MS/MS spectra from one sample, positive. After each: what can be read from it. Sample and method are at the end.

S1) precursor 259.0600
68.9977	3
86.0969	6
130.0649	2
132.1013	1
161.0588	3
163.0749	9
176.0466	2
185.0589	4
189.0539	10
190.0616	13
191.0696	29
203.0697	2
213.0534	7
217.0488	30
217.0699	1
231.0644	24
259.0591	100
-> Formula only (level 4): ion C14H11O5+; adduct uncertain. Observed at 20.0 min.
Peaks: m/z 68.9977 C3HO2+ | m/z 161.0588 C10H9O2+ (loss of C4H2O3) | m/z 185.0589 C12H9O2+ (loss of C2H2O3) | m/z 189.0539 C11H9O3+ (loss of C3H2O2) | m/z 190.0616 C11H10O3+• | m/z 203.0697 C12H11O3+ (loss of C2O2) | m/z 213.0534 C13H9O3+ (loss of CH2O2) | m/z 217.0488 C12H9O4+ (loss of C2H2O) | m/z 231.0644 C13H11O4+ (loss of CO) | m/z 259.0591 C14H11O5+ (precursor)

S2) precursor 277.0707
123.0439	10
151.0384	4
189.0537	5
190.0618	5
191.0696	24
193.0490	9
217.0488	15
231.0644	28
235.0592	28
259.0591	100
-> C14H13O6+; most likely C14H12O6 as [M+H]+. No structure assigned. Observed at 20.1 min.
Peaks: m/z 123.0439 C7H7O2+ | m/z 189.0537 C11H9O3+ (loss of C3H4O3) | m/z 191.0696 C11H11O3+ (loss of C3H2O3) | m/z 193.0490 C10H9O4+ (loss of C4H4O2) | m/z 217.0488 C12H9O4+ (loss of C2H4O2) | m/z 231.0644 C13H11O4+ (loss of CH2O2) | m/z 235.0592 C12H11O5+ (loss of C2H2O) | m/z 259.0591 C14H11O5+ (loss of H2O)
Chance of each structure for C14H12O6 [M+H]+: CC(=O)c1c(O)cc(O)cc1Cc1cc(O)cc(=O)o1, p=24% | other, p=76%

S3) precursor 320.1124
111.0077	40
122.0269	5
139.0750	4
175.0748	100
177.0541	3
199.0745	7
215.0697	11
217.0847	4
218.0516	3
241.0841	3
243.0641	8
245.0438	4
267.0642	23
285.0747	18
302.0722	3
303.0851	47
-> C16H18NO6+; most likely C16H14O6 as [M+NH4]+. No structure assigned. Observed at 20.2 min.
Peaks: m/z 111.0077 C5H3O3+ | m/z 175.0748 C11H11O2+ | m/z 199.0745 C13H11O2+ | m/z 215.0697 C13H11O3+ | m/z 243.0641 C14H11O4+ (loss of C2H7NO2) | m/z 245.0438 C13H9O5+ (loss of C3H9NO) | m/z 267.0642 C16H11O4+ (loss of 2 H2O + NH3) | m/z 285.0747 C16H13O5+ (loss of H2O + NH3) | m/z 303.0851 C16H15O6+ (loss of NH3)
Chance of each structure for C16H14O6 [M+NH4]+: CC1(O)CC(=O)c2c(Cc3cc(O)cc(=O)o3)cccc2O1, p=19% | EM18, CC1(O)CC(=O)c2c(O)cccc2C1c1cc(=O)cc(O)o1, p=18% | Mutactin, Cc1cc(O)c2c(c1-c1cc(=O)cc(O)o1)CC(O)CC2=O, p=3% | other, p=60%

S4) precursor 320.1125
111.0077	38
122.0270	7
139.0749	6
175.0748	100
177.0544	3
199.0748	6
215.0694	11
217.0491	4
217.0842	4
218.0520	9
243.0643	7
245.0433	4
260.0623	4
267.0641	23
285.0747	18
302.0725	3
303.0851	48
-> C16H18NO6+; most likely C16H14O6 as [M+NH4]+. No structure assigned. Observed at 20.6 min.
Peaks: m/z 111.0077 C5H3O3+ | m/z 139.0749 C8H11O2+ | m/z 175.0748 C11H11O2+ | m/z 199.0748 C13H11O2+ | m/z 215.0694 C13H11O3+ | m/z 217.0491 C12H9O4+ | m/z 243.0643 C14H11O4+ (loss of C2H7NO2) | m/z 267.0641 C16H11O4+ (loss of 2 H2O + NH3) | m/z 285.0747 C16H13O5+ (loss of H2O + NH3) | m/z 303.0851 C16H15O6+ (loss of NH3)
Chance of each structure for C16H14O6 [M+NH4]+: CC1(O)CC(=O)c2c(Cc3cc(O)cc(=O)o3)cccc2O1, p=19% | EM18, CC1(O)CC(=O)c2c(O)cccc2C1c1cc(=O)cc(O)o1, p=18% | Mutactin, Cc1cc(O)c2c(c1-c1cc(=O)cc(O)o1)CC(O)CC2=O, p=3% | other, p=60%

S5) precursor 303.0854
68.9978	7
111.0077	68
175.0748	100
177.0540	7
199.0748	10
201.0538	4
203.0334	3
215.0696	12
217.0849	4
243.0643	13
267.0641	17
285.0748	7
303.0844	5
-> C16H15O6+; most likely C16H14O6 as [M+H]+. No structure assigned. Observed at 20.0 min.
Peaks: m/z 68.9978 C3HO2+ | m/z 111.0077 C5H3O3+ | m/z 175.0748 C11H11O2+ | m/z 177.0540 C10H9O3+ | m/z 199.0748 C13H11O2+ | m/z 201.0538 C12H9O3+ | m/z 215.0696 C13H11O3+ (loss of C3H4O3) | m/z 217.0849 C13H13O3+ (loss of C3H2O3) | m/z 243.0643 C14H11O4+ (loss of C2H4O2) | m/z 267.0641 C16H11O4+ (loss of 2 H2O) | m/z 285.0748 C16H13O5+ (loss of H2O) | m/z 303.0844 C16H15O6+ (precursor)
Chance of each structure for C16H14O6 [M+H]+: CC1(O)CC(=O)c2c(Cc3cc(O)cc(=O)o3)cccc2O1, p=16% | EM18, CC1(O)CC(=O)c2c(O)cccc2C1c1cc(=O)cc(O)o1, p=14% | Mutactin, Cc1cc(O)c2c(c1-c1cc(=O)cc(O)o1)CC(O)CC2=O, p=5% | Cc1cccc2c1C(=O)CC(O)(Cc1cc(=O)cc(O)o1)O2 (in silico), p=3% | other, p=62%

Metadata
Species: Streptomyces coelicolor
Mass spectrometer: Diones UltiMate 3000
Preparation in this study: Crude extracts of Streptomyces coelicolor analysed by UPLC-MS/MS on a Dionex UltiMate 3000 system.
Project: Streptomyces data August 2019
